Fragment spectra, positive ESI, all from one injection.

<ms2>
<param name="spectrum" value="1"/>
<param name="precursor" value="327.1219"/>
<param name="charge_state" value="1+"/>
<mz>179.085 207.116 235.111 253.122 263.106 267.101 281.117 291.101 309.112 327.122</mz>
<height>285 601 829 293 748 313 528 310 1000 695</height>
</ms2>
Ion formula C19H19O5+; adduct and structure open. (p = 0.99). Elutes at 4.1 min.
Chance of each structure: 0.06 Cc1cc(=O)cc2c3c1C(O)C1C4OC(=O)C(CC2)(C(C)C4O)C31O as [M+H-H2O]+; 0.05 Cc1cc(=O)cc2c3c1C1OC4C(C)C5(CC2)C(=O)OC4C1(O)C35 as [M+H]+; 0.04 Cc1cc(=O)cc2c3c1C(=O)C1C4OC(=O)C(CC2)(C(C)C4O)C31 as [M+H]+; 0.85 none of these
Peak formulas, by exact mass: 327.122: C19H19O5+ precursor; 309.112: C19H17O4+; 291.101: C19H15O3+; 267.101: C17H15O3+; 263.106: C18H15O2+; 253.122: C17H17O2+; 235.111: C17H15O+; 207.116: C16H15+; 179.085: C14H11+

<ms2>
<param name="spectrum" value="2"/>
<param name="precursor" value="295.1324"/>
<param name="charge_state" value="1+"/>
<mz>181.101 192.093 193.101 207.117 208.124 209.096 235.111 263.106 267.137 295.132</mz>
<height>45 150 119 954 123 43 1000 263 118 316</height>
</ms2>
Ion formula C19H19O3+; adduct and structure open. (p = 0.98). Elutes at 4.1 min.
Peak formulas, by exact mass: 295.132: C19H19O3+ precursor; 267.137: C18H19O2+; 263.106: C18H15O2+; 235.111: C17H15O+; 209.096: C15H13O+; 208.124: C16H16+•; 207.117: C16H15+; 193.101: C15H13+; 192.093: C15H12+•; 181.101: C14H13+

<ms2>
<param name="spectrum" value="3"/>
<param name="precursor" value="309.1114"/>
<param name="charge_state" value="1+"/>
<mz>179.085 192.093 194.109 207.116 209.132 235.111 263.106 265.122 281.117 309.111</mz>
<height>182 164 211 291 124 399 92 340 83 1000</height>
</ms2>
Ion formula C19H17O4+; adduct and structure open. (p = 1.00). Elutes at 4.1 min.
Peak formulas, by exact mass: 309.111: C19H17O4+ precursor; 281.117: C18H17O3+; 265.122: C18H17O2+; 263.106: C18H15O2+; 235.111: C17H15O+; 209.132: C16H17+; 207.116: C16H15+; 194.109: C15H14+•; 192.093: C15H12+•; 179.085: C14H11+

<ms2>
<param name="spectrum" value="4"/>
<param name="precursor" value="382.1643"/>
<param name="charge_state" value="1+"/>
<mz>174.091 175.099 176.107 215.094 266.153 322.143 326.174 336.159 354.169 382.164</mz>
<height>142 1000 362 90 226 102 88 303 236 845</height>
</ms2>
Ion formula C22H24NO5+; adduct and structure open. (p = 0.99). Elutes at 3.5 min.
Peak formulas, by exact mass: 382.164: C22H24NO5+ precursor; 336.159: C21H22NO3+; 326.174: C20H24NO3+; 322.143: C20H20NO3+; 266.153: C18H20NO+; 176.107: C11H14NO+; 175.099: C11H13NO+•; 174.091: C11H12NO+

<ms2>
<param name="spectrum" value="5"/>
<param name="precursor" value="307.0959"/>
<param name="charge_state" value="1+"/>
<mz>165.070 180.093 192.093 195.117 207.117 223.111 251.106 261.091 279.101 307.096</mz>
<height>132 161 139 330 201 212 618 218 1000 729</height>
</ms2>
Ion formula C19H15O4+; adduct and structure open. (p = 0.98). Elutes at 4.9 min.
Peak formulas, by exact mass: 307.096: C19H15O4+ precursor; 279.101: C18H15O3+; 261.091: C18H13O2+; 251.106: C17H15O2+; 223.111: C16H15O+; 207.117: C16H15+; 192.093: C15H12+•; 180.093: C14H12+•; 165.070: C13H9+

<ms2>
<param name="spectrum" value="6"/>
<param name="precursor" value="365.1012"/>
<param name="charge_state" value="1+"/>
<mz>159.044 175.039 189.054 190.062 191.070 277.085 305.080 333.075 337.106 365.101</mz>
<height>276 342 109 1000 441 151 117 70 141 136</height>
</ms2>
Ion formula C21H17O6+; adduct and structure open. Another ion of the same compound would help confirm this. (p = 0.93). Elutes at 4.3 min.
Peak formulas, by exact mass: 365.101: C21H17O6+ precursor; 337.106: C20H17O5+; 333.075: C20H13O5+; 277.085: C18H13O3+; 191.070: C11H11O3+; 190.062: C11H10O3+•; 189.054: C11H9O3+; 175.039: C10H7O3+; 159.044: C10H7O2+

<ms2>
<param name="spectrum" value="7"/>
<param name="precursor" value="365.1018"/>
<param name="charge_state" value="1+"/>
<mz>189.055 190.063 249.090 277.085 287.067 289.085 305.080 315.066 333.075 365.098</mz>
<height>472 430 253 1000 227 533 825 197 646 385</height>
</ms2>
Ion formula C21H17O6+; adduct and structure open. (p = 0.99). Elutes at 3.9 min.
Peak formulas, by exact mass: 365.098: C21H17O6+ precursor; 315.066: C20H11O4+; 289.085: C19H13O3+; 277.085: C18H13O3+; 190.063: C11H10O3+•; 189.055: C11H9O3+

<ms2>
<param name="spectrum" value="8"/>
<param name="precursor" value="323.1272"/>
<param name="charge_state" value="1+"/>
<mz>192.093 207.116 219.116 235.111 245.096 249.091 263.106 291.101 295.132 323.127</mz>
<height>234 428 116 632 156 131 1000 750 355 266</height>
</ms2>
Ion formula C20H19O4+; adduct and structure open. (p = 0.99). Elutes at 4.1 min.
Peak formulas, by exact mass: 323.127: C20H19O4+ precursor; 295.132: C19H19O3+; 291.101: C19H15O3+; 263.106: C18H15O2+; 249.091: C17H13O2+; 245.096: C18H13O+; 235.111: C17H15O+; 219.116: C17H15+; 207.116: C16H15+; 192.093: C15H12+•

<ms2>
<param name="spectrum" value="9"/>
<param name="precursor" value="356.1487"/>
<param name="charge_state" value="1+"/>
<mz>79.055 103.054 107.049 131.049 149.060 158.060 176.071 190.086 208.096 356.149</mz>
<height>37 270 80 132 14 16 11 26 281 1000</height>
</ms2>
C20H22NO5+; most likely C20H21NO5 as [M+H]+. No structure assigned. (p = 0.71). Elutes at 3.4 min.
Peak formulas, by exact mass: 356.149: C20H22NO5+ precursor; 208.096: C11H14NO3+; 190.086: C11H12NO2+; 158.060: C10H8NO+; 149.060: C9H9O2+; 131.049: C9H7O+; 107.049: C7H7O+; 103.054: C8H7+; 79.055: C6H7+

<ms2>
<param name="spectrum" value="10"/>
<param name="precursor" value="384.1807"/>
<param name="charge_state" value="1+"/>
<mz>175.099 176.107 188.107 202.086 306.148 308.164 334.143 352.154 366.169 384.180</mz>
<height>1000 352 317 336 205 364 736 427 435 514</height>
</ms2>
C22H26NO5+; most likely C22H25NO5 as [M+H]+. No structure assigned. (p = 0.95). Elutes at 3.1 min.
Peak formulas, by exact mass: 384.180: C22H26NO5+ precursor; 366.169: C22H24NO4+; 352.154: C21H22NO4+; 308.164: C20H22NO2+; 306.148: C20H20NO2+; 202.086: C12H12NO2+; 188.107: C12H14NO+; 176.107: C11H14NO+; 175.099: C11H13NO+•

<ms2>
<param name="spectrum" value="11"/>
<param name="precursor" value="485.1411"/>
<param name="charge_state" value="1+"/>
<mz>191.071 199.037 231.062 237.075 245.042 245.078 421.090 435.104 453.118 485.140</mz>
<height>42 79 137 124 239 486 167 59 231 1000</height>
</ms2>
C23H26NaO10+; most likely C23H26O10 as [M+Na]+. No structure assigned. (p = 0.92). Elutes at 4.5 min.
Peak formulas, by exact mass: 485.140: C23H26NaO10+ precursor; 245.078: C12H14NaO4+; 245.042: C11H10NaO5+; 237.075: C12H13O5+; 231.062: C11H12NaO4+; 199.037: C10H8NaO3+; 191.071: C11H11O3+

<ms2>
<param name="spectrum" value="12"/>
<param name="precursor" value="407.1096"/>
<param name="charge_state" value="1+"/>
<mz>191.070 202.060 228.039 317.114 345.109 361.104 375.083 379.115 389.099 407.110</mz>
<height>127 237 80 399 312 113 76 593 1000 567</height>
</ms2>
Ion formula C21H20NaO7+; adduct and structure open. Another ion of the same compound would help confirm this. (p = 0.97). Elutes at 4.4 min.
Peak formulas, by exact mass: 407.110: C21H20NaO7+ precursor; 389.099: C21H18NaO6+; 379.115: C20H20NaO6+; 345.109: C20H18NaO4+; 317.114: C19H18NaO3+; 202.060: C10H11NaO3+•; 191.070: C11H11O3+

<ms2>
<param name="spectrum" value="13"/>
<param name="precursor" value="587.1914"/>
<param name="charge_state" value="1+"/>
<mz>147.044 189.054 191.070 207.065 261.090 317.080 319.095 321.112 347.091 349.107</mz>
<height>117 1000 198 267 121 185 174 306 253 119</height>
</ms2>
No confident match or formula. Elutes at 4.5 min.

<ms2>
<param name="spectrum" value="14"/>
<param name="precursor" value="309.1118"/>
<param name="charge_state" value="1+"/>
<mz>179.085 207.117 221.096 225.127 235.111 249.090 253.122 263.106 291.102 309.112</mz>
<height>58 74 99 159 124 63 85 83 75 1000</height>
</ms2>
Ion formula C19H17O4+; adduct and structure open. (p = 0.98). Elutes at 4.8 min.
Peak formulas, by exact mass: 309.112: C19H17O4+ precursor; 291.102: C19H15O3+; 263.106: C18H15O2+; 253.122: C17H17O2+; 235.111: C17H15O+; 225.127: C16H17O+; 221.096: C16H13O+; 207.117: C16H15+; 179.085: C14H11+

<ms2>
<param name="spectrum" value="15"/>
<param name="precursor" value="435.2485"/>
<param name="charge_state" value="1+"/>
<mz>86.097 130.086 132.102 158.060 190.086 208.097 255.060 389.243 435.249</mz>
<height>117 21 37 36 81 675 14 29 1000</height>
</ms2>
Best ion formula, uncertain: C23H35N2O6+. (p = 0.87). Elutes at 3.5 min.
Chance of each structure for C23H34N2O6 [M+H]+: 0.13 CCC(C)C(C(=O)O)N(C(=O)CCCCCO)C(=O)C(Cc1ccccc1)NC(C)=O (in silico); 0.87 none of these
Peak formulas, by exact mass: 435.249: C23H35N2O6+ precursor; 389.243: C22H33N2O4+; 208.097: C11H14NO3+; 190.086: C11H12NO2+; 158.060: C10H8NO+; 132.102: C6H14NO2+; 86.097: C5H12N+

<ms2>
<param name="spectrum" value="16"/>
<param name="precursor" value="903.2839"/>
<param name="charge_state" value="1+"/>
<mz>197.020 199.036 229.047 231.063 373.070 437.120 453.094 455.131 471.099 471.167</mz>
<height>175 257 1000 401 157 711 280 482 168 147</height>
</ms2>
No confident match or formula. Elutes at 4.4 min.

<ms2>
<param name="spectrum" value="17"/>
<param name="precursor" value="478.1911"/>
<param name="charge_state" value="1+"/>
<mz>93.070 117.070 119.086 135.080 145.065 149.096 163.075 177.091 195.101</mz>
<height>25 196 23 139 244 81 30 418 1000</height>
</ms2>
C20H32NO12+; most likely C20H28O12 as [M+NH4]+. No structure assigned. (p = 0.98). Elutes at 3.4 min.
Peak formulas, by exact mass: 195.101: C11H15O3+; 177.091: C11H13O2+; 149.096: C10H13O+; 145.065: C10H9O+; 135.080: C9H11O+; 117.070: C9H9+

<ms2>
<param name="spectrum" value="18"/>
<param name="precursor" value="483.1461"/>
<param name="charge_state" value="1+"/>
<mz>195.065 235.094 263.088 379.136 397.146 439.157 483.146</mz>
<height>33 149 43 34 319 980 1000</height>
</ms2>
C20H28NaO12+; most likely C20H28O12 as [M+Na]+. No structure assigned. (p = 0.96). Elutes at 3.4 min.
Peak formulas, by exact mass: 483.146: C20H28NaO12+ precursor; 439.157: C19H28NaO10+; 397.146: C17H26NaO9+; 263.088: C12H16NaO5+; 235.094: C11H16NaO4+

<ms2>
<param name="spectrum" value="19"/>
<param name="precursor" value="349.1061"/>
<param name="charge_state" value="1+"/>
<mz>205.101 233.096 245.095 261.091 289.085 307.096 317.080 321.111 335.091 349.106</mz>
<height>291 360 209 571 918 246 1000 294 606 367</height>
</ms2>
Ion formula C21H17O5+; adduct and structure open. (p = 0.99). Elutes at 4.0 min.
Peak formulas, by exact mass: 349.106: C21H17O5+ precursor; 335.091: C20H15O5+; 317.080: C20H13O4+; 307.096: C19H15O4+; 289.085: C19H13O3+; 261.091: C18H13O2+; 233.096: C17H13O+; 205.101: C16H13+

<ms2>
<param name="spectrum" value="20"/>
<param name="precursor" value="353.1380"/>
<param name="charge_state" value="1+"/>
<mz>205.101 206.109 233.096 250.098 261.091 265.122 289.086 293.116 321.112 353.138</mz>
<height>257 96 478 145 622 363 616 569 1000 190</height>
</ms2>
Ion formula C21H21O5+; adduct and structure open. (p = 1.00). Elutes at 4.6 min.
Peak formulas, by exact mass: 353.138: C21H21O5+ precursor; 321.112: C20H17O4+; 289.086: C19H13O3+; 265.122: C18H17O2+; 261.091: C18H13O2+; 250.098: C17H14O2+•; 233.096: C17H13O+; 205.101: C16H13+

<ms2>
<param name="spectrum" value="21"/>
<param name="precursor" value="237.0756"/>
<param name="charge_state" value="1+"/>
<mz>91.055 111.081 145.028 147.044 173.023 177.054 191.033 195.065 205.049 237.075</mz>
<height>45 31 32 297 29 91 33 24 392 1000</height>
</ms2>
Ion formula C12H13O5+; adduct and structure open. (p = 1.00). Elutes at 3.7 min.
Peak formulas, by exact mass: 237.075: C12H13O5+ precursor; 205.049: C11H9O4+; 195.065: C10H11O4+; 191.033: C10H7O4+; 177.054: C10H9O3+; 147.044: C9H7O2+; 145.028: C9H5O2+; 91.055: C7H7+

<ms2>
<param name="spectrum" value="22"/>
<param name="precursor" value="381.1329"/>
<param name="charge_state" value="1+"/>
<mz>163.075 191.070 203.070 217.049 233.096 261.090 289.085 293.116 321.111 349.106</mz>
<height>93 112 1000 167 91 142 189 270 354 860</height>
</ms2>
Ion formula C22H21O6+; adduct and structure open. (p = 0.99). Elutes at 5.0 min.
Peak formulas, by exact mass: 289.085: C19H13O3+; 261.090: C18H13O2+; 233.096: C17H13O+; 217.049: C12H9O4+; 203.070: C12H11O3+; 191.070: C11H11O3+; 163.075: C10H11O2+

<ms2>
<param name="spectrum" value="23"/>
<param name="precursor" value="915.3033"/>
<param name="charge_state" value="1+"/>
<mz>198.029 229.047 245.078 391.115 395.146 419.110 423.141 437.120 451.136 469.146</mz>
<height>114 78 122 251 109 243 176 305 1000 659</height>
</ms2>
Ion formula C46H52NaO18+; adduct and structure open. (p = 0.91). Elutes at 4.7 min.
Peak formulas, by exact mass: 469.146: C23H26NaO9+; 451.136: C23H24NaO8+; 437.120: C22H22NaO8+; 423.141: C22H24NaO7+; 419.110: C22H20NaO7+; 395.146: C21H24NaO6+; 391.115: C21H20NaO6+; 245.078: C12H14NaO4+; 229.047: C11H10NaO4+; 198.029: C10H7NaO3+•

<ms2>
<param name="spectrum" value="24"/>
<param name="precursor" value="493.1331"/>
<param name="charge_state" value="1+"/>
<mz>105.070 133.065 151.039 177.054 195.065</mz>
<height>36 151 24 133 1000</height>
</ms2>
Ion formula C23H25O12+; adduct and structure open. (p = 0.94). Elutes at 3.5 min.
Peak formulas, by exact mass: 195.065: C10H11O4+; 177.054: C10H9O3+; 133.065: C9H9O+

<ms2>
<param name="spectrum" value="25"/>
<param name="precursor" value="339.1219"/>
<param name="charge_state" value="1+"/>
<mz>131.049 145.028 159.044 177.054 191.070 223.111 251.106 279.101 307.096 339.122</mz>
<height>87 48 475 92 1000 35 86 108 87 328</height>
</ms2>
Ion formula C20H19O5+; adduct and structure open. (p = 0.99). Elutes at 4.2 min.
Peak formulas, by exact mass: 339.122: C20H19O5+ precursor; 251.106: C17H15O2+; 191.070: C11H11O3+; 177.054: C10H9O3+; 159.044: C10H7O2+; 145.028: C9H5O2+; 131.049: C9H7O+

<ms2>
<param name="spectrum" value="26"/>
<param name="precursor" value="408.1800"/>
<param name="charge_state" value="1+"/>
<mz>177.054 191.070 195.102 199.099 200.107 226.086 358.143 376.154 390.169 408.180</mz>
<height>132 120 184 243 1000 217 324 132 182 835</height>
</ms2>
Ion formula C24H26NO5+; adduct and structure open. (p = 0.99). Elutes at 3.1 min.
Peak formulas, by exact mass: 408.180: C24H26NO5+ precursor; 390.169: C24H24NO4+; 376.154: C23H22NO4+; 358.143: C23H20NO3+; 226.086: C14H12NO2+; 200.107: C13H14NO+; 199.099: C13H13NO+•; 195.102: C11H15O3+; 191.070: C11H11O3+; 177.054: C10H9O3+

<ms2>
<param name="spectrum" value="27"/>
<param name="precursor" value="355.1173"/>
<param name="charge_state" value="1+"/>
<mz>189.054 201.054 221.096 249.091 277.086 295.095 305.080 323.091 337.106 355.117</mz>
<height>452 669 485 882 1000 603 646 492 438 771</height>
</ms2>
Ion formula C20H19O6+; adduct and structure open. (p = 1.00). Elutes at 3.9 min.
Peak formulas, by exact mass: 355.117: C20H19O6+ precursor; 323.091: C19H15O5+; 277.086: C18H13O3+; 249.091: C17H13O2+; 221.096: C16H13O+; 201.054: C12H9O3+; 189.054: C11H9O3+

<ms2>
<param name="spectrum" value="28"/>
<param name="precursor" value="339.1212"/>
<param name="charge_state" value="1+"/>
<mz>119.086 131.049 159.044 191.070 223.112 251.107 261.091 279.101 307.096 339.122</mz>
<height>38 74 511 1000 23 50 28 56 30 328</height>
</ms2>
Ion formula C20H19O5+; adduct and structure open. (p = 0.99). Elutes at 4.8 min.
Peak formulas, by exact mass: 339.122: C20H19O5+ precursor; 279.101: C18H15O3+; 251.107: C17H15O2+; 191.070: C11H11O3+; 159.044: C10H7O2+; 131.049: C9H7O+

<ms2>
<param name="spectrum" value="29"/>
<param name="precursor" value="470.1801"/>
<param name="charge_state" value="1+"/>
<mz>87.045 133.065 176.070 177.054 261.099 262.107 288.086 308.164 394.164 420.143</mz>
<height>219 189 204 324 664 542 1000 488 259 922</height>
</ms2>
Ion formula C25H28NO8+; adduct and structure open. (p = 0.97). Elutes at 3.3 min.
Peak formulas, by exact mass: 420.143: C24H22NO6+; 394.164: C23H24NO5+; 308.164: C20H22NO2+; 288.086: C15H14NO5+; 261.099: C14H15NO4+•; 177.054: C10H9O3+; 176.070: C10H10NO2+; 133.065: C9H9O+; 87.045: C4H7O2+

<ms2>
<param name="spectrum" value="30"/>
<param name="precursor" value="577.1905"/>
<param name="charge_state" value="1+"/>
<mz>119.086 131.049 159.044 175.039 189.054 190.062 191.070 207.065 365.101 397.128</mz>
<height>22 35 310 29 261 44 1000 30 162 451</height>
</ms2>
Best ion formula, uncertain: C28H33O13+. (p = 0.76). Elutes at 4.1 min.
Peak formulas, by exact mass: 397.128: C22H21O7+; 365.101: C21H17O6+; 191.070: C11H11O3+; 189.054: C11H9O3+; 159.044: C10H7O2+

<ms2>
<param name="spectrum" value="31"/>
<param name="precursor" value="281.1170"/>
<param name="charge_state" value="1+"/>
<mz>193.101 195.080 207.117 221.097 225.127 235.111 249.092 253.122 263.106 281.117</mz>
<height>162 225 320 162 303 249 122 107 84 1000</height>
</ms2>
Ion formula C18H17O3+; adduct and structure open. (p = 0.99). Elutes at 4.1 min.
Peak formulas, by exact mass: 281.117: C18H17O3+ precursor; 263.106: C18H15O2+; 253.122: C17H17O2+; 249.092: C17H13O2+; 235.111: C17H15O+; 225.127: C16H17O+; 221.097: C16H13O+; 207.117: C16H15+; 195.080: C14H11O+; 193.101: C15H13+

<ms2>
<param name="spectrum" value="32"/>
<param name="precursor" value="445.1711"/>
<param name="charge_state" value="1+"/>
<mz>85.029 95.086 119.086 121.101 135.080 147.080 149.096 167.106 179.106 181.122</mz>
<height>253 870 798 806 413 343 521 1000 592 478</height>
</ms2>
C20H29O11+; most likely C20H28O11 as [M+H]+. No structure assigned. (p = 0.91). Elutes at 3.4 min.
Peak formulas, by exact mass: 181.122: C11H17O2+; 179.106: C11H15O2+; 167.106: C10H15O2+; 149.096: C10H13O+; 147.080: C10H11O+; 135.080: C9H11O+; 121.101: C9H13+; 119.086: C9H11+; 95.086: C7H11+; 85.029: C4H5O2+

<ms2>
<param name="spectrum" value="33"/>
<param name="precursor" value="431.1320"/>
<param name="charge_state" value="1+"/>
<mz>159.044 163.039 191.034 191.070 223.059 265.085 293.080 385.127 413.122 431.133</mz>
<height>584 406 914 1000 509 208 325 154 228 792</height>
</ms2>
Ion formula C22H23O9+; adduct and structure open. (p = 0.99). Elutes at 4.5 min.
Peak formulas, by exact mass: 431.133: C22H23O9+ precursor; 413.122: C22H21O8+; 385.127: C21H21O7+; 293.080: C18H13O4+; 265.085: C17H13O3+; 223.059: C11H11O5+; 191.070: C11H11O3+; 191.034: C10H7O4+; 163.039: C9H7O3+; 159.044: C10H7O2+

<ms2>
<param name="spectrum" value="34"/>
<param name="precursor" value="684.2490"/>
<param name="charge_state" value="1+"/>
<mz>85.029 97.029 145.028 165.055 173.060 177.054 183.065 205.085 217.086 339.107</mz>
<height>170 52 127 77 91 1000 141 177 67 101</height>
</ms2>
C31H42NO16+; most likely C31H38O16 as [M+NH4]+. No structure assigned. (p = 0.95). Elutes at 3.6 min.
Peak formulas, by exact mass: 339.107: C16H19O8+; 217.086: C13H13O3+; 205.085: C12H13O3+; 183.065: C9H11O4+; 177.054: C10H9O3+; 173.060: C11H9O2+; 165.055: C9H9O3+; 145.028: C9H5O2+; 97.029: C5H5O2+; 85.029: C4H5O2+

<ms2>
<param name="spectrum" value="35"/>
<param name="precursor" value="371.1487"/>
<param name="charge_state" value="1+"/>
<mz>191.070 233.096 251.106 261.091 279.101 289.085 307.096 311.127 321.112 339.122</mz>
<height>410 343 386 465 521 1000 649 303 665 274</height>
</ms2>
Ion formula C21H23O6+; adduct and structure open. (p = 0.99). Elutes at 4.8 min.
Peak formulas, by exact mass: 339.122: C20H19O5+; 321.112: C20H17O4+; 307.096: C19H15O4+; 289.085: C19H13O3+; 279.101: C18H15O3+; 261.091: C18H13O2+; 251.106: C17H15O2+; 233.096: C17H13O+; 191.070: C11H11O3+

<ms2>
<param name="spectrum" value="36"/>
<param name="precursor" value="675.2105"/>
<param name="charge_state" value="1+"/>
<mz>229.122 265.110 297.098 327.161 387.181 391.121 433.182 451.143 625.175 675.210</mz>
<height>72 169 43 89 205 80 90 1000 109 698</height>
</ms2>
Formula only (level 4): C32H28F2N8O7, [M+H]+. Elutes at 3.2 min.
Peak formulas, by exact mass: 675.210: C32H29F2N8O7+ precursor; 625.175: C31H23F2N8O5+; 297.098: C15H13N4O3+; 265.110: C12H14FN4O2+

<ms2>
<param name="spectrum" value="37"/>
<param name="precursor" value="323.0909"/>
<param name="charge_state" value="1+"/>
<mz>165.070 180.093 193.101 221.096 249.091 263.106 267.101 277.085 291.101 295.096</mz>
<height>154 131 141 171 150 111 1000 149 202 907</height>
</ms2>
Ion formula C19H15O5+; adduct and structure open. (p = 0.99). Elutes at 4.7 min.
Peak formulas, by exact mass: 295.096: C18H15O4+; 277.085: C18H13O3+; 267.101: C17H15O3+; 249.091: C17H13O2+; 221.096: C16H13O+; 193.101: C15H13+; 180.093: C14H12+•; 165.070: C13H9+

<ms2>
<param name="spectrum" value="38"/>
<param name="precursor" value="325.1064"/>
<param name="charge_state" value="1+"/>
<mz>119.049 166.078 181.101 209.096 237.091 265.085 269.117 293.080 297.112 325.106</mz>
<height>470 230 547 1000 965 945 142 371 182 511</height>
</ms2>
Ion formula C19H17O5+; adduct and structure open. (p = 0.99). Elutes at 4.6 min.
Peak formulas, by exact mass: 325.106: C19H17O5+ precursor; 297.112: C18H17O4+; 293.080: C18H13O4+; 269.117: C17H17O3+; 265.085: C17H13O3+; 237.091: C16H13O2+; 209.096: C15H13O+; 181.101: C14H13+; 166.078: C13H10+•; 119.049: C8H7O+

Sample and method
Organism or sample type: Stachytarpheta cayennensis
MS platform: Q Exactive
Preparation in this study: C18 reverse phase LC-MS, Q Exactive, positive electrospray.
Material: plant
Method: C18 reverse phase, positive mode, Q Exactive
Latitude and longitude as deposited: 21.59 N, 157.96 W
Extract: methanol-water (4:1)
Data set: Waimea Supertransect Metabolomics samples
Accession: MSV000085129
